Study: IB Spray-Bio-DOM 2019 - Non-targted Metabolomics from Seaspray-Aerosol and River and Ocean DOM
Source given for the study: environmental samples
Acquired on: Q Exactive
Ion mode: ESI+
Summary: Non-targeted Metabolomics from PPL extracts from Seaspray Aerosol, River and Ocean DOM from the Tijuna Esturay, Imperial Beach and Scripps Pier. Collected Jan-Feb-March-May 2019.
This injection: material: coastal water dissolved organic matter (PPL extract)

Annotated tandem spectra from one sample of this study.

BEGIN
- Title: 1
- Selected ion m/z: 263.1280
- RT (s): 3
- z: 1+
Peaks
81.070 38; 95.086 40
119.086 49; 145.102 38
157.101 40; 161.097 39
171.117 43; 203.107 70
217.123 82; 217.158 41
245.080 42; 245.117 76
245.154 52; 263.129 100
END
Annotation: Ion formula C15H19O4+; adduct and structure open. Confidence 1.00.
Peak formulas, by exact mass: 263.129 C15H19O4+ (precursor); 245.117 C15H17O3+ (H2O lost); 217.123 C14H17O2+ (CH2O2 lost); 203.107 C13H15O2+ (C2H4O2 lost); 171.117 C13H15+ (C2H4O4 lost); 161.097 C11H13O+; 157.101 C12H13+; 145.102 C11H13+; 119.086 C9H11+; 95.086 C7H11+; 81.070 C6H9+

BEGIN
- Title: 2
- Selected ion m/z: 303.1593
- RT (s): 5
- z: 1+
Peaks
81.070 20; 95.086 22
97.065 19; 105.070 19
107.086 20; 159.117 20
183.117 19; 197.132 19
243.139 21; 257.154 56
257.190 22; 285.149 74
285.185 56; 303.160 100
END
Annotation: Ion formula C18H23O4+; adduct and structure open. Confidence 0.99.
Peak formulas, by exact mass: 303.160 C18H23O4+ (precursor); 285.149 C18H21O3+ (H2O lost); 257.154 C17H21O2+ (CH2O2 lost); 243.139 C16H19O2+ (C2H4O2 lost); 197.132 C15H17+; 183.117 C14H15+; 159.117 C12H15+; 107.086 C8H11+; 105.070 C8H9+; 97.065 C6H9O+; 95.086 C7H11+; 81.070 C6H9+

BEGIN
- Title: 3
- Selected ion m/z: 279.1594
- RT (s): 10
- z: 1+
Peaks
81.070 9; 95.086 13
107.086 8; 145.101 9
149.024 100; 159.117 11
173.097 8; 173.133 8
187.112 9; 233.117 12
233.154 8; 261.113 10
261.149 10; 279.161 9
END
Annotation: Likely formula C16H22O4 ([M+H]+, ion C16H23O4+). Confidence 1.00.
Ranked candidates for C16H22O4 [M+H]+: Dibutyl phthalate, CCCCOC(=O)c1ccccc1C(=O)OCCCC 16%; Diisobutyl phthalate, CC(C)COC(=O)c1ccccc1C(=O)OCC(C)C 4%; something else 80%
Peak formulas, by exact mass: 279.161 C16H23O4+ (precursor); 261.149 C16H21O3+ (H2O lost); 233.154 C15H21O2+ (CH2O2 lost); 233.117 C14H17O3+ (C2H6O lost); 187.112 C13H15O+ (C3H8O3 lost); 173.133 C13H17+; 173.097 C12H13O+; 159.117 C12H15+; 149.024 C8H5O3+; 145.101 C11H13+; 107.086 C8H11+; 95.086 C7H11+; 81.070 C6H9+

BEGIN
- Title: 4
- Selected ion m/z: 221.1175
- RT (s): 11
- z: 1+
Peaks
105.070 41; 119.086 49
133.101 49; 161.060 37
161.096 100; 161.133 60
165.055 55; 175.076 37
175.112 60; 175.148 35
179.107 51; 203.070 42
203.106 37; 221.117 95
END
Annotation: Likely formula C13H16O3 ([M+H]+, ion C13H17O3+). Confidence 0.80.
Peak formulas, by exact mass: 221.117 C13H17O3+ (precursor); 203.106 C13H15O2+ (H2O lost); 179.107 C11H15O2+ (C2H2O lost); 175.112 C12H15O+ (CH2O2 lost); 175.076 C11H11O2+ (C2H6O lost); 165.055 C9H9O3+ (C4H8 lost); 161.096 C11H13O+ (C2H4O2 lost); 161.060 C10H9O2+ (C3H8O lost); 119.086 C9H11+; 105.070 C8H9+

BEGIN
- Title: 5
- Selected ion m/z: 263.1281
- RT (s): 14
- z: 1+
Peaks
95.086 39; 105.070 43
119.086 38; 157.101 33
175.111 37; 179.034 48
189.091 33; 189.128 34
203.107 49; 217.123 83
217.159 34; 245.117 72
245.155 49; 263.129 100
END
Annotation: Ion formula C15H19O4+; adduct and structure open. Confidence 1.00.
Peak formulas, by exact mass: 263.129 C15H19O4+ (precursor); 245.117 C15H17O3+ (H2O lost); 217.123 C14H17O2+ (CH2O2 lost); 203.107 C13H15O2+ (C2H4O2 lost); 189.128 C13H17O+ (C2H2O3 lost); 189.091 C12H13O2+ (C3H6O2 lost); 179.034 C9H7O4+ (C6H12 lost); 175.111 C12H15O+ (C3H4O3 lost); 157.101 C12H13+; 119.086 C9H11+; 105.070 C8H9+; 95.086 C7H11+
